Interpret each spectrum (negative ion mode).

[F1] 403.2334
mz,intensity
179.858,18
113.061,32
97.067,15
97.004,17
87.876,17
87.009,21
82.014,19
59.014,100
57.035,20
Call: Composition C20H35O8-; not identified further. RT = 11.2 min Energy setting: 30.
Peaks:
113.061 C6H9O2-
97.067 C6H9O-
87.009 C3H3O3-
59.014 C2H3O2-
57.035 C3H5O-

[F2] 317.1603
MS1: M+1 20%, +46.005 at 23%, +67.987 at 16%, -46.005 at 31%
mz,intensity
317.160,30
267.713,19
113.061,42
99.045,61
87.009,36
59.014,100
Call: Composition C15H25O7-; not identified further. RT = 11.2 min Energy setting: 30.
Peaks:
317.160 C15H25O7- (precursor)
113.061 C6H9O2-
99.045 C5H7O2-
87.009 C3H3O3-
59.014 C2H3O2-

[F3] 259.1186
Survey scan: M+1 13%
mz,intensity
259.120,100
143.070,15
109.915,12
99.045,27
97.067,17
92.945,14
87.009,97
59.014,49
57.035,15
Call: Composition C12H19O6-; not identified further. RT = 11.3 min Energy setting: 30.
Peaks:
259.120 C12H19O6- (precursor)
99.045 C5H7O2-
87.009 C3H3O3-
59.014 C2H3O2-
57.035 C3H5O-

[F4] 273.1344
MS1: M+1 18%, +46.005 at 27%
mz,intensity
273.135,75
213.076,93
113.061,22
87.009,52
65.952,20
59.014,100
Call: Composition C13H21O6-; not identified further. RT = 11.3 min Energy setting: 30.
Peaks:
273.135 C13H21O6- (precursor)
213.076 C10H13O5- loss of C3H8O
113.061 C6H9O2-
87.009 C3H3O3-
59.014 C2H3O2-

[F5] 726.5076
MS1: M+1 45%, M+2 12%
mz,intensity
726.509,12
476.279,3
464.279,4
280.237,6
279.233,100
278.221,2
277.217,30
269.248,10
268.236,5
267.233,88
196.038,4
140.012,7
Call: Lipid: PE 17:1_18:2 (C40H74NO8P, [M-H]-). RT = 11.3 min Energy setting: 30.
Peaks:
726.509 C40H73NO8P- (precursor)
464.279 C22H43NO7P-
279.233 C18H31O2-
277.217 C18H29O2-
269.248 C17H33O2-
267.233 C17H31O2-
140.012 C2H7NO4P-

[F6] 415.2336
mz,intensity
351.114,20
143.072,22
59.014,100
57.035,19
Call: Composition C21H35O8-; not identified further. RT = 11.3 min Energy setting: 30.
Peaks:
143.072 C7H11O3-
59.014 C2H3O2-
57.035 C3H5O-

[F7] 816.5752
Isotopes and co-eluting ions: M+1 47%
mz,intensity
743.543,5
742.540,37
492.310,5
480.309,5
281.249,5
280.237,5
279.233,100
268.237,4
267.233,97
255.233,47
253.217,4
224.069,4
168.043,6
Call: PC 34:2, C42H80NO8P, [M+CH3COO]-; phosphatidylcholine by its class-specific fragments. Sum composition; the individual chains are not resolved. RT = 11.2 min Energy setting: 30.
Peaks:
742.540 C41H77NO8P- loss of C3H6O2
492.310 C24H47NO7P-
480.309 C23H47NO7P-
281.249 C18H33O2-
279.233 C18H31O2-
267.233 C17H31O2-
255.233 C16H31O2-
168.043 C4H11NO4P-

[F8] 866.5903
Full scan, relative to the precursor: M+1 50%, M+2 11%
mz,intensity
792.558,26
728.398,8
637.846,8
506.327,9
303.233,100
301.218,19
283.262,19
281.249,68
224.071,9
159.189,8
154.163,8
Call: Lipid: PC 18:1_20:4 (C46H82NO8P, [M+CH3COO]-). RT = 11.2 min Energy setting: 30.
Peaks:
303.233 C20H31O2-
301.218 C20H29O2-
281.249 C18H33O2-

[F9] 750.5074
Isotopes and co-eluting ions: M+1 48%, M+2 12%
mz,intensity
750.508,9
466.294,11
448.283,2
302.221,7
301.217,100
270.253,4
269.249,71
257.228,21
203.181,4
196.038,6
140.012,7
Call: phosphatidylethanolamine; PE 17:0_20:5; C42H74NO8P; [M-H]-. RT = 11.3 min Energy setting: 30.
Peaks:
750.508 C42H73NO8P- (precursor)
466.294 C22H45NO7P-
301.217 C20H29O2-
269.249 C17H33O2-
257.228 C19H29-
196.038 C5H11NO5P-
140.012 C2H7NO4P-

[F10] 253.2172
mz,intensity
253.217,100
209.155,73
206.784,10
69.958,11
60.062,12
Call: Composition C16H29O2-; not identified further. Possibly formed in the source. RT = 11.2 min Energy setting: 30.
Peaks:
253.217 C16H29O2- (precursor)
209.155 C13H21O2- loss of C3H8

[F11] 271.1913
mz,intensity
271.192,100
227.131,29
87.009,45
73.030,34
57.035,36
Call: Composition C15H27O4-; not identified further. RT = 11.2 min Energy setting: 30.
Peaks:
271.192 C15H27O4- (precursor)
87.009 C3H3O3-
73.030 C3H5O2-
57.035 C3H5O-

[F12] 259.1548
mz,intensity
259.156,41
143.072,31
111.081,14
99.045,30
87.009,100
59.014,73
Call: Composition C13H23O5-; not identified further. RT = 11.2 min Energy setting: 30.
Peaks:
259.156 C13H23O5- (precursor)
143.072 C7H11O3-
111.081 C7H11O-
99.045 C5H7O2-
87.009 C3H3O3-
59.014 C2H3O2-

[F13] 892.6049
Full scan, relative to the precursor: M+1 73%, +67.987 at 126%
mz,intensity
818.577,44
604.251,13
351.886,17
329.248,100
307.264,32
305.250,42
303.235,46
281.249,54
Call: C50H87NO10P-; most likely C48H84NO8P as [M+CH3COO]-. No structure assigned. Class: Glycerophospholipids. RT = 11.2 min Energy setting: 30.
Peaks:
329.248 C22H33O2-
307.264 C20H35O2-
281.249 C18H33O2-

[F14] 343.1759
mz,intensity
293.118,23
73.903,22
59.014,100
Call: Composition C17H27O7-; not identified further. RT = 11.2 min Energy setting: 30.
Peaks:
59.014 C2H3O2-

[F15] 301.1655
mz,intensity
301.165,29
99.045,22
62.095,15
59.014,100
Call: Composition C15H25O6-; not identified further. RT = 11.2 min Energy setting: 30.
Peaks:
301.165 C15H25O6- (precursor)
99.045 C5H7O2-
59.014 C2H3O2-

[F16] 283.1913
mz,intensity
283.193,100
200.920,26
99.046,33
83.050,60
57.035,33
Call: Composition C16H27O4-; not identified further. RT = 11.2 min Energy setting: 30.
Peaks:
283.193 C16H27O4- (precursor)
99.046 C5H7O2-
83.050 C5H7O-
57.035 C3H5O-

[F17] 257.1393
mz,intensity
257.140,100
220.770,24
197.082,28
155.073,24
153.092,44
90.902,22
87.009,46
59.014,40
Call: Composition C13H21O5-; not identified further. RT = 11.2 min Energy setting: 30.
Peaks:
257.140 C13H21O5- (precursor)
197.082 C10H13O4- loss of C3H8O
153.092 C9H13O2-
87.009 C3H3O3-
59.014 C2H3O2-

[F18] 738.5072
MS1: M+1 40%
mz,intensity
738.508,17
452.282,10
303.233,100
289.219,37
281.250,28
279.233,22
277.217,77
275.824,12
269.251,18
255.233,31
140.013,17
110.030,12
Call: Lipid: PE 36:4 (C41H74NO8P, [M-H]-). RT = 11.3 min Energy setting: 30.
Peaks:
738.508 C41H73NO8P- (precursor)
303.233 C20H31O2-
279.233 C18H31O2-
277.217 C18H29O2-
255.233 C16H31O2-

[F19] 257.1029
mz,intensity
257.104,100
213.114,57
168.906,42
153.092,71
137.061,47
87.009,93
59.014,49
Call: Composition C12H17O6-; not identified further. RT = 11.2 min Energy setting: 30.
Peaks:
257.104 C12H17O6- (precursor)
213.114 C11H17O4- loss of CO2
153.092 C9H13O2-
137.061 C8H9O2-
87.009 C3H3O3-
59.014 C2H3O2-

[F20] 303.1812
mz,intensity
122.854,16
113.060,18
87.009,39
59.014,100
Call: Composition C15H27O6-; not identified further. RT = 11.2 min Energy setting: 30.
Peaks:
113.060 C6H9O2-
87.009 C3H3O3-
59.014 C2H3O2-

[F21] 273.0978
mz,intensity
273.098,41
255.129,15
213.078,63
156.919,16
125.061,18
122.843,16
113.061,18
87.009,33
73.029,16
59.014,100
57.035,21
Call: Composition C12H17O7-; not identified further. RT = 11.2 min Energy setting: 30.
Peaks:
273.098 C12H17O7- (precursor)
213.078 C10H13O5- loss of C2H4O2
125.061 C7H9O2-
113.061 C6H9O2-
87.009 C3H3O3-
73.029 C3H5O2-
59.014 C2H3O2-
57.035 C3H5O-

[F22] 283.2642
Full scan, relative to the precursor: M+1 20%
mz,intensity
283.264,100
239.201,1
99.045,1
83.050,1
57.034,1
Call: Composition C18H35O2-; not identified further. Class: Fatty Acyls. Possibly formed in the source. RT = 11.3 min Energy setting: 30.
Peaks:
283.264 C18H35O2- (precursor)
239.201 C15H27O2- loss of C3H8
99.045 C5H7O2-
83.050 C5H7O-
57.034 C3H5O-

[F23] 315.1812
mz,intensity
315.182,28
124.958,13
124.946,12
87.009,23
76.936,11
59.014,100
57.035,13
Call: Composition C16H27O6-; not identified further. RT = 11.2 min Energy setting: 30.
Peaks:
315.182 C16H27O6- (precursor)
87.009 C3H3O3-
59.014 C2H3O2-
57.035 C3H5O-

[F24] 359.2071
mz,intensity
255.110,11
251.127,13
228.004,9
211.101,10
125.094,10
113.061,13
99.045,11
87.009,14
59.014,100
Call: Composition C18H31O7-; not identified further. RT = 11.2 min Energy setting: 30.
Peaks:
113.061 C6H9O2-
99.045 C5H7O2-
87.009 C3H3O3-
59.014 C2H3O2-

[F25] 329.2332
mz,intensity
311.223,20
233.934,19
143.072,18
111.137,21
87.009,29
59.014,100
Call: Composition C18H33O5-; not identified further. RT = 11.3 min Energy setting: 30.
Peaks:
311.223 C18H31O4- loss of H2O
143.072 C7H11O3-
87.009 C3H3O3-
59.014 C2H3O2-

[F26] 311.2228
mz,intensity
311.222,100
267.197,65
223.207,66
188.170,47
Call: Composition C18H31O4-; not identified further. RT = 11.2 min Energy setting: 30.
Peaks:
311.222 C18H31O4- (precursor)
267.197 C16H27O3- loss of C2H4O
223.207 C15H27O- loss of C3H4O3

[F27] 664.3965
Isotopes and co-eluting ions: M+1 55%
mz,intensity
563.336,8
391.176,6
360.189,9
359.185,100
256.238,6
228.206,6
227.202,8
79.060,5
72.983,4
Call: No confident match or formula. RT = 11.2 min Energy setting: 30.

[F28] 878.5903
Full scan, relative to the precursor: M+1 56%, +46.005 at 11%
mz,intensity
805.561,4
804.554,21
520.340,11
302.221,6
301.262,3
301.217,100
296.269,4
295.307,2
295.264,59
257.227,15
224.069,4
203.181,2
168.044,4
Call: PC 19:1_20:5, C47H82NO8P, [M+CH3COO]-; phosphatidylcholine by its class-specific fragments. RT = 11.3 min Energy setting: 30.
Peaks:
804.554 C46H79NO8P- loss of C3H6O2
520.340 C26H51NO7P-
301.217 C20H29O2-
295.264 C19H35O2-
257.227 C19H29-
168.044 C4H11NO4P-

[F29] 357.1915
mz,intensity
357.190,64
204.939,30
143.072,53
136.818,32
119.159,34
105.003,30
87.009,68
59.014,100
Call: Composition C18H29O7-; not identified further. RT = 11.2 min Energy setting: 30.
Peaks:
357.190 C18H29O7- (precursor)
143.072 C7H11O3-
87.009 C3H3O3-
59.014 C2H3O2-

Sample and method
Organism or sample type: Caenorhabditis elegans
Mass spectrometer: Thermo Orbitrap ID-X Tribrid
Study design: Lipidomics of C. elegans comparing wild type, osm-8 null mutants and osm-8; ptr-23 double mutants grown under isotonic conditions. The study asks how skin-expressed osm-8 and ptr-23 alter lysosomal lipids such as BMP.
Sample metadata: medium: NGM plates with OP50, 51 mM NaCl; time: day 1 adult; method: negative mode lipidomics, C18; material: whole worms (day 1 adults); genotype: wild type
Study: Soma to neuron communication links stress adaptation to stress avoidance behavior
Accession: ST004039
